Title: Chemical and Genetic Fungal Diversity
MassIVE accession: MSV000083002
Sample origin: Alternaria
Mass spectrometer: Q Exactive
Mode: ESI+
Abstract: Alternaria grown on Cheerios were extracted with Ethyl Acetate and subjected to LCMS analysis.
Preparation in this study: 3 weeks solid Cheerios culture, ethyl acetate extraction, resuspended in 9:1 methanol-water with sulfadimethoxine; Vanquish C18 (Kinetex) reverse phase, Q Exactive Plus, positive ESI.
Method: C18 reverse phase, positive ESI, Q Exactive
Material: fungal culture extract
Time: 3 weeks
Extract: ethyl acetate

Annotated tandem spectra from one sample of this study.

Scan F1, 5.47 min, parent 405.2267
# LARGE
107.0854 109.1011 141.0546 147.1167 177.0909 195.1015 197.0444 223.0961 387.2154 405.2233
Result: Composition C23H33O6+; not identified further. Estimated probability 1.00.
Assigned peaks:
  405.2233 C23H33O6+ (precursor)
  387.2154 C23H31O5+
  223.0961 C12H15O4+
  197.0444 C9H9O5+
  195.1015 C11H15O3+
  177.0909 C11H13O2+
  147.1167 C11H15+
  141.0546 C7H9O3+
  109.1011 C8H13+
  107.0854 C8H11+

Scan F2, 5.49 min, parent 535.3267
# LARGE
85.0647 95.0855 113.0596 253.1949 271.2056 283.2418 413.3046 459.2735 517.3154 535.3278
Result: Composition C30H47O8+; not identified further. Estimated probability 0.99.
Assigned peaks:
  535.3278 C30H47O8+ (precursor)
  517.3154 C30H45O7+
  459.2735 C27H39O6+
  413.3046 C27H41O3+
  283.2418 C21H31+
  271.2056 C19H27O+
  253.1949 C19H25+
  113.0596 C6H9O2+
  95.0855 C7H11+
  85.0647 C5H9O+

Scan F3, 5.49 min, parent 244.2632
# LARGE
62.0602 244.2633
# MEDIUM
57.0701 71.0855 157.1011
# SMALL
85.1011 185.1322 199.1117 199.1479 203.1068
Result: Ion C15H34NO+, likely [M+H]+ of C15H33NO; structure open. Estimated probability 0.93.
Assigned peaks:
  244.2633 C15H34NO+ (precursor)
  85.1011 C6H13+
  71.0855 C5H11+
  62.0602 C2H8NO+
  57.0701 C4H9+

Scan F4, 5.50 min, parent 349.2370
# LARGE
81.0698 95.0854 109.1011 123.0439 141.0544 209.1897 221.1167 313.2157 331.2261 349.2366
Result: Composition C21H33O4+; not identified further. Class: Prenol lipids. Estimated probability 1.00.
Assigned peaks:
  349.2366 C21H33O4+ (precursor)
  331.2261 C21H31O3+
  313.2157 C21H29O2+
  221.1167 C13H17O3+
  209.1897 C14H25O+
  141.0544 C7H9O3+
  123.0439 C7H7O2+
  109.1011 C8H13+
  95.0854 C7H11+
  81.0698 C6H9+

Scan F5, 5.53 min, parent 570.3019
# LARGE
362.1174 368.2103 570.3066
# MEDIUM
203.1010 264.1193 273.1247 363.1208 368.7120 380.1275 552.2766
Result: No annotation.

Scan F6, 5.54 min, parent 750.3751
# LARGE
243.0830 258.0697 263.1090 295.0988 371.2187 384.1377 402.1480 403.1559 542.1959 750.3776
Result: Unknown.

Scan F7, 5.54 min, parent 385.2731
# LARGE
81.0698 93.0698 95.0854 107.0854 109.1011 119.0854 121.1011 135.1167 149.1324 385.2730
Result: Composition C25H37O3+; not identified further. Estimated probability 1.00.
Assigned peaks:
  385.2730 C25H37O3+ (precursor)
  149.1324 C11H17+
  135.1167 C10H15+
  119.0854 C9H11+
  109.1011 C8H13+
  107.0854 C8H11+
  95.0854 C7H11+
  93.0698 C7H9+
  81.0698 C6H9+

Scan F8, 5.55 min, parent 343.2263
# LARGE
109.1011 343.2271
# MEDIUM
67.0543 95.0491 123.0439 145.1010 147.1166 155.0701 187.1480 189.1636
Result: Composition C22H31O3+; not identified further. Class: Prenol lipids. Estimated probability 1.00.
Assigned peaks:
  343.2271 C22H31O3+ (precursor)
  189.1636 C14H21+
  187.1480 C14H19+
  155.0701 C8H11O3+
  147.1166 C11H15+
  145.1010 C11H13+
  123.0439 C7H7O2+
  109.1011 C8H13+
  95.0491 C6H7O+
  67.0543 C5H7+

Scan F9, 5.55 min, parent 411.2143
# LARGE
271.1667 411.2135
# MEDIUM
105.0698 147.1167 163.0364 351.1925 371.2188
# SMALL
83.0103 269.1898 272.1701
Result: Ion C23H32NaO5+, likely [M+Na]+ of C23H32O5; structure open. Estimated probability 0.92.
Assigned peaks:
  411.2135 C23H32NaO5+ (precursor)
  351.1925 C21H28NaO3+
  271.1667 C16H24NaO2+
  269.1898 C19H25O+
  163.0364 C7H8NaO3+
  147.1167 C11H15+
  105.0698 C8H9+
  83.0103 C2H4NaO2+

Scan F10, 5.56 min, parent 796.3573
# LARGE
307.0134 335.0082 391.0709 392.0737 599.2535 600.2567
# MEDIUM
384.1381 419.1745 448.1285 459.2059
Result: Unassigned.

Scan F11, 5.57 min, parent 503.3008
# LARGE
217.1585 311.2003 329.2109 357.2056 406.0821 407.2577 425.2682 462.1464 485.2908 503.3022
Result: Composition C29H43O7+; not identified further. Estimated probability 0.99.
Assigned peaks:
  503.3022 C29H43O7+ (precursor)
  485.2908 C29H41O6+
  425.2682 C27H37O4+
  407.2577 C27H35O3+
  357.2056 C22H29O4+
  329.2109 C21H29O3+
  311.2003 C21H27O2+
  217.1585 C15H21O+

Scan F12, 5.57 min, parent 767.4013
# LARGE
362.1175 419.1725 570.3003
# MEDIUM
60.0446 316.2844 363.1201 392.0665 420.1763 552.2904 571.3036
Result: Not annotated.

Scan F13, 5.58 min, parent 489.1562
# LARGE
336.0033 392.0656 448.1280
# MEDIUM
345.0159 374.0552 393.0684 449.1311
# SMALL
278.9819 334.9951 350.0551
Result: Not annotated.

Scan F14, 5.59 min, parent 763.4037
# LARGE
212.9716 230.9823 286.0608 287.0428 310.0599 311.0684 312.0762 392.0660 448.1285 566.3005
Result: Unknown.

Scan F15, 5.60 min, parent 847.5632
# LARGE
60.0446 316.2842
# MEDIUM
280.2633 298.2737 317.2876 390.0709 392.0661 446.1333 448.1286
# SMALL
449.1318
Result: Not annotated.

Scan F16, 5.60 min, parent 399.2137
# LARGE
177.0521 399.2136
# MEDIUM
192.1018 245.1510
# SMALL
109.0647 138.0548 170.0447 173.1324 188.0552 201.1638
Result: Ion C22H32NaO5+, likely [M+Na]+ of C22H32O5; structure open. Estimated probability 0.92.
Assigned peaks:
  399.2136 C22H32NaO5+ (precursor)
  245.1510 C14H22NaO2+
  201.1638 C15H21+
  177.0521 C8H10NaO3+
  173.1324 C13H17+
  109.0647 C7H9O+

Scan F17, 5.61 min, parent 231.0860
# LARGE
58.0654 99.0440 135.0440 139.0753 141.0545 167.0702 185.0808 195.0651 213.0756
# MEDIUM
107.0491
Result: Composition C10H15O6+; not identified further. Estimated probability 0.99.
Assigned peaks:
  213.0756 C10H13O5+
  195.0651 C10H11O4+
  185.0808 C9H13O4+
  167.0702 C9H11O3+
  141.0545 C7H9O3+
  139.0753 C8H11O2+
  135.0440 C8H7O2+
  107.0491 C7H7O+
  99.0440 C5H7O2+

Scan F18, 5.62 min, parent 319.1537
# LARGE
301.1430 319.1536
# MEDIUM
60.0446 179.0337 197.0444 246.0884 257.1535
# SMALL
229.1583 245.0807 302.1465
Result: Ion C18H23O5+, likely [M+H]+ of C18H22O5; structure open. Estimated probability 0.94.
Assigned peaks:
  319.1536 C18H23O5+ (precursor)
  301.1430 C18H21O4+
  257.1535 C17H21O2+
  246.0884 C14H14O4+•
  245.0807 C14H13O4+
  229.1583 C16H21O+
  197.0444 C9H9O5+
  179.0337 C9H7O4+

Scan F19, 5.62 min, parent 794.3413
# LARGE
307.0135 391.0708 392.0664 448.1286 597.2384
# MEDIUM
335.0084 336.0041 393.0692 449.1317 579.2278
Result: Unknown.

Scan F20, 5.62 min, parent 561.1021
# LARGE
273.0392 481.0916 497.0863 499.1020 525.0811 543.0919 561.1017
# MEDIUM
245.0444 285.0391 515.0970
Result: Composition C29H21O12+; not identified further. Estimated probability 0.99.
Assigned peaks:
  561.1017 C29H21O12+ (precursor)
  543.0919 C29H19O11+
  525.0811 C29H17O10+
  515.0970 C28H19O10+
  499.1020 C28H19O9+
  497.0863 C28H17O9+
  481.0916 C28H17O8+
  285.0391 C15H9O6+
  273.0392 C14H9O6+
  245.0444 C13H9O5+

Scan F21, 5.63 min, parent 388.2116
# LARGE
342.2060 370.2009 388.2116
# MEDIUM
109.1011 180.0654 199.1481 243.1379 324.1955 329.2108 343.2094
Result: Ion C22H30NO5+, likely [M+H]+ of C22H29NO5; structure open. Estimated probability 0.73.
Assigned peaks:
  388.2116 C22H30NO5+ (precursor)
  370.2009 C22H28NO4+
  342.2060 C21H28NO3+
  329.2108 C21H29O3+
  324.1955 C21H26NO2+
  243.1379 C16H19O2+
  199.1481 C15H19+
  180.0654 C9H10NO3+
  109.1011 C8H13+

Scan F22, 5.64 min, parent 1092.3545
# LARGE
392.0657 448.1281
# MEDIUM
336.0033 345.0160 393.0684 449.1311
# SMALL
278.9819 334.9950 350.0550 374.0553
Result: Unassigned.

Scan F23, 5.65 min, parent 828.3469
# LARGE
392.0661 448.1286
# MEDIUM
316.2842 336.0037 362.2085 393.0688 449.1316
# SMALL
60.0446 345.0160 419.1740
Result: Unassigned.

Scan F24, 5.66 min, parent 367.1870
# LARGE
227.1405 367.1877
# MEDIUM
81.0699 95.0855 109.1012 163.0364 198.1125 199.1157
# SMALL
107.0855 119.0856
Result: Ion C21H28NaO4+, likely [M+Na]+ of C21H28O4; structure open. Estimated probability 0.91.
Assigned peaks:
  367.1877 C21H28NaO4+ (precursor)
  227.1405 C14H20NaO+
  163.0364 C7H8NaO3+
  119.0856 C9H11+
  109.1012 C8H13+
  107.0855 C8H11+
  95.0855 C7H11+
  81.0699 C6H9+

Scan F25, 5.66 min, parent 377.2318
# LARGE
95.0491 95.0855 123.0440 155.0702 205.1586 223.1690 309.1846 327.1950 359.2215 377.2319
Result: Composition C22H33O5+; not identified further. Estimated probability 1.00.
Assigned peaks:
  377.2319 C22H33O5+ (precursor)
  359.2215 C22H31O4+
  327.1950 C21H27O3+
  309.1846 C21H25O2+
  223.1690 C14H23O2+
  205.1586 C14H21O+
  155.0702 C8H11O3+
  123.0440 C7H7O2+
  95.0855 C7H11+
  95.0491 C6H7O+

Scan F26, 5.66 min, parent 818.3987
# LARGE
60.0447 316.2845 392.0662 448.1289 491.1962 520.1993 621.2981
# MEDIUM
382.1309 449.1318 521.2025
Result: Unknown.

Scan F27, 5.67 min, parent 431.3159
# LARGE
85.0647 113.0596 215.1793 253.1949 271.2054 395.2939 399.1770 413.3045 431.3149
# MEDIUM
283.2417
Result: Best ion formula, uncertain: C27H43O4+. Class: Steroids and steroid derivatives. Estimated probability 0.81.
Assigned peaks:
  431.3149 C27H43O4+ (precursor)
  413.3045 C27H41O3+
  395.2939 C27H39O2+
  283.2417 C21H31+
  271.2054 C19H27O+
  253.1949 C19H25+
  215.1793 C16H23+
  113.0596 C6H9O2+
  85.0647 C5H9O+

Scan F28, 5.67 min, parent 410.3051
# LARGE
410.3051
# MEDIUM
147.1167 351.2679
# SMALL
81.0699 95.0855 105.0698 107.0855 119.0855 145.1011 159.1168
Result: Composition C27H40NO2+; not identified further. Estimated probability 0.93.
Assigned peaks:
  410.3051 C27H40NO2+ (precursor)
  351.2679 C25H35O+
  159.1168 C12H15+
  147.1167 C11H15+
  145.1011 C11H13+
  119.0855 C9H11+
  107.0855 C8H11+
  105.0698 C8H9+
  95.0855 C7H11+
  81.0699 C6H9+

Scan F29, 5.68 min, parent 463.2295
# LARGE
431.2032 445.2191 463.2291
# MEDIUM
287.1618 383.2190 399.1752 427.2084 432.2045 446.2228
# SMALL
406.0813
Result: Ion C23H36NaO8+, likely [M+Na]+ of C23H36O8; structure open. Estimated probability 0.95.
Assigned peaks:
  463.2291 C23H36NaO8+ (precursor)
  445.2191 C23H34NaO7+
  431.2032 C22H32NaO7+
  383.2190 C22H32NaO4+
  287.1618 C16H24NaO3+

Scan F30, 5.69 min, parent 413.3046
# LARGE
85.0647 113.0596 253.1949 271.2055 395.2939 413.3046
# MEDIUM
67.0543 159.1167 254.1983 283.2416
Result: Composition C27H41O3+; not identified further. Class: Steroids and steroid derivatives. Estimated probability 0.99.
Assigned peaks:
  413.3046 C27H41O3+ (precursor)
  395.2939 C27H39O2+
  283.2416 C21H31+
  271.2055 C19H27O+
  253.1949 C19H25+
  159.1167 C12H15+
  113.0596 C6H9O2+
  85.0647 C5H9O+
  67.0543 C5H7+

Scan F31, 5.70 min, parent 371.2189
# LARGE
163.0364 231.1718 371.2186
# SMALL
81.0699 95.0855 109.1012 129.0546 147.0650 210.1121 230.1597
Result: Ion C21H32NaO4+, likely [M+Na]+ of C21H32O4; structure open. Estimated probability 0.92.
Assigned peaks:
  371.2186 C21H32NaO4+ (precursor)
  231.1718 C14H24NaO+
  163.0364 C7H8NaO3+
  147.0650 C6H11O4+
  129.0546 C6H9O3+
  109.1012 C8H13+
  95.0855 C7H11+
  81.0699 C6H9+

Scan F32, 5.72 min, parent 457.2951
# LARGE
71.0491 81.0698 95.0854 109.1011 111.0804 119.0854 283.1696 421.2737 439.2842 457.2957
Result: Composition C28H41O5+; not identified further. Estimated probability 0.99.
Assigned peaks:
  457.2957 C28H41O5+ (precursor)
  439.2842 C28H39O4+
  421.2737 C28H37O3+
  283.1696 C19H23O2+
  119.0854 C9H11+
  111.0804 C7H11O+
  109.1011 C8H13+
  95.0854 C7H11+
  81.0698 C6H9+
  71.0491 C4H7O+

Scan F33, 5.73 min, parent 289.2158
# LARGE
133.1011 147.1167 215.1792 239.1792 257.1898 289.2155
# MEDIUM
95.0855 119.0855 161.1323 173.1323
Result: Composition C19H29O2+; not identified further. Estimated probability 1.00.
Assigned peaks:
  289.2155 C19H29O2+ (precursor)
  257.1898 C18H25O+
  239.1792 C18H23+
  215.1792 C16H23+
  173.1323 C13H17+
  161.1323 C12H17+
  147.1167 C11H15+
  119.0855 C9H11+
  95.0855 C7H11+

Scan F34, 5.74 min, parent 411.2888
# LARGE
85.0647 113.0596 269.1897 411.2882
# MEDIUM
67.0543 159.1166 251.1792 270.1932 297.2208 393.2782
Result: Composition C27H39O3+; not identified further. Estimated probability 1.00.
Assigned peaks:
  411.2882 C27H39O3+ (precursor)
  393.2782 C27H37O2+
  297.2208 C21H29O+
  269.1897 C19H25O+
  251.1792 C19H23+
  159.1166 C12H15+
  113.0596 C6H9O2+
  85.0647 C5H9O+
  67.0543 C5H7+

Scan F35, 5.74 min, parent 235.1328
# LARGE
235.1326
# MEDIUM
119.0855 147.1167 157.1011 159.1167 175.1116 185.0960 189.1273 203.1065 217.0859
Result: Composition C14H19O3+; not identified further. Estimated probability 1.00.
Assigned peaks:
  235.1326 C14H19O3+ (precursor)
  203.1065 C13H15O2+
  189.1273 C13H17O+
  185.0960 C13H13O+
  175.1116 C12H15O+
  159.1167 C12H15+
  157.1011 C12H13+
  147.1167 C11H15+
  119.0855 C9H11+

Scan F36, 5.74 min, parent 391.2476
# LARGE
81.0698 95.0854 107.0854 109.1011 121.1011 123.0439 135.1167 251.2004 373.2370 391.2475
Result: Composition C23H35O5+; not identified further. Class: Prenol lipids. Estimated probability 1.00.
Assigned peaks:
  391.2475 C23H35O5+ (precursor)
  373.2370 C23H33O4+
  251.2004 C16H27O2+
  135.1167 C10H15+
  123.0439 C7H7O2+
  109.1011 C8H13+
  107.0854 C8H11+
  95.0854 C7H11+
  81.0698 C6H9+

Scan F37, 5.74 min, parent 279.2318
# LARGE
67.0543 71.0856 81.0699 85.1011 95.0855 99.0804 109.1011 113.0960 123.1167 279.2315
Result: Composition C18H31O2+; not identified further. Class: Fatty Acyls. Estimated probability 1.00.
Assigned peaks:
  279.2315 C18H31O2+ (precursor)
  123.1167 C9H15+
  113.0960 C7H13O+
  109.1011 C8H13+
  99.0804 C6H11O+
  95.0855 C7H11+
  85.1011 C6H13+
  81.0699 C6H9+
  71.0856 C5H11+
  67.0543 C5H7+

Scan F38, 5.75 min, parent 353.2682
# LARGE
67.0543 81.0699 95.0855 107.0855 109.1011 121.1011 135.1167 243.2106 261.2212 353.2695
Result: [M+H]+ of MG 18:3, C21H36O4. Estimated probability 0.93.
Assigned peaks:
  353.2695 C21H37O4+ (precursor)
  261.2212 C18H29O+
  243.2106 C18H27+
  135.1167 C10H15+
  109.1011 C8H13+
  107.0855 C8H11+
  95.0855 C7H11+
  81.0699 C6H9+
  67.0543 C5H7+
